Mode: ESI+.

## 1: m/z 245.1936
77.0058/5 C2H5OS+, 81.0702/5 C6H9+,
83.0857/12 C6H11+, 87.0266/6 C4H7S+,
91.0213/2 C3H7OS+, 95.0856/5 C7H11+,
97.1013/10 C7H13+, 101.0421/4 C5H9S+,
109.1013/3 C8H13+, 111.1169/4 C8H15+,
115.0578/3 C6H11S+, 119.0525/2 C5H11OS+,
123.1167/2 C9H15+, 129.0731/2 C7H13S+,
133.0680/2 C6H13OS+, 143.0890/2 C8H15S+,
161.0996/2 C8H17OS+, 245.1936/100 precursor
Likely formula C14H28OS ([M+H]+, ion C14H29OS+). tR 724 s.

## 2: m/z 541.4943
81.0700/5 C6H9+, 89.0599/3,
91.0544/9 C7H7+, 93.0700/20 C7H9+,
110.0965/5 C7H12N+, 119.0857/75 C9H11+,
125.0967/3, 133.0866/4,
136.1122/100 C9H14N+, 151.1003/4,
151.1118/25 C10H15O+, 168.1382/35 C10H18NO+,
193.8732/3, 197.1138/3,
282.2789/3, 352.3164/3,
400.3581/10, 432.3847/20
Level 4: C32H65N2O4+. tR 739 s.

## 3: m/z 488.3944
81.0704/3, 83.0493/6 C5H7O+,
83.0858/2, 85.1014/4 C6H13+,
95.0855/6 C7H11+, 97.0649/5 C6H9O+,
109.1012/5 C8H13+, 111.0441/25 C6H7O2+,
115.0756/21 C6H11O2+, 123.1172/3,
129.0546/14 C6H9O3+, 143.0704/19 C7H11O3+,
161.0812/17 C7H13O4+, 183.1014/2,
215.1275/10 C11H19O4+, 239.2378/9 C16H31O+,
257.2492/6, 311.2950/100 C20H39O2+
Likely formula C27H50O6 ([M+NH4]+, ion C27H54NO6+). Class: Fatty Acyls. tR 746 s.

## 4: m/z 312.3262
82.9938/1, 83.0858/1 C6H11+,
85.1014/2 C6H13+, 88.0757/7 C4H10NO+,
95.0856/1 C7H11+, 97.1010/1 C7H13+,
102.0915/4 C5H12NO+, 103.0755/1,
116.1072/2 C6H14NO+, 216.9593/1,
271.2099/4, 271.2637/7,
312.3267/100 precursor
Likely formula C20H41NO ([M+H]+, ion C20H42NO+). Class: Fatty Acyls. tR 748 s.
Chance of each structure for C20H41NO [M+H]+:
  Icosanamide, CCCCCCCCCCCCCCCCCCCC(N)=O (0.42)
  none of these (0.58)

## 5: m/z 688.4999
83.0856/5 C6H11+, 91.0576/13,
95.0854/9 C7H11+, 111.0442/40 C6H7O2+,
115.0754/12 C6H11O2+, 129.0547/22 C6H9O3+,
143.0705/33 C7H11O3+, 161.0810/38 C7H13O4+,
183.1017/16 C10H15O3+, 201.1121/17 C10H17O4+,
215.1281/73 C11H19O4+, 239.2373/15 C16H31O+,
257.2477/8 C16H33O2+, 311.2948/100 C20H39O2+,
361.0276/10, 363.0238/5,
401.2181/17 C20H33O8+, 431.0891/5
Likely formula C37H66O10 ([M+NH4]+, ion C37H70NO10+). tR 752 s.

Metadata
Source given for the study: environmental samples
Acquired on: Q Exactive
Study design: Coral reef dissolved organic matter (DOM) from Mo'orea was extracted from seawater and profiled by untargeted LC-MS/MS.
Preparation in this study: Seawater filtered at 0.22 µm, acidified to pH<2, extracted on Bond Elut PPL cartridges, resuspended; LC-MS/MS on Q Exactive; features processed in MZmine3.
Method: Q Exactive LC-MS/MS, PPL extract
Material: seawater DOM (PPL extract)
Setting: coral reef, Mo'orea
Dataset: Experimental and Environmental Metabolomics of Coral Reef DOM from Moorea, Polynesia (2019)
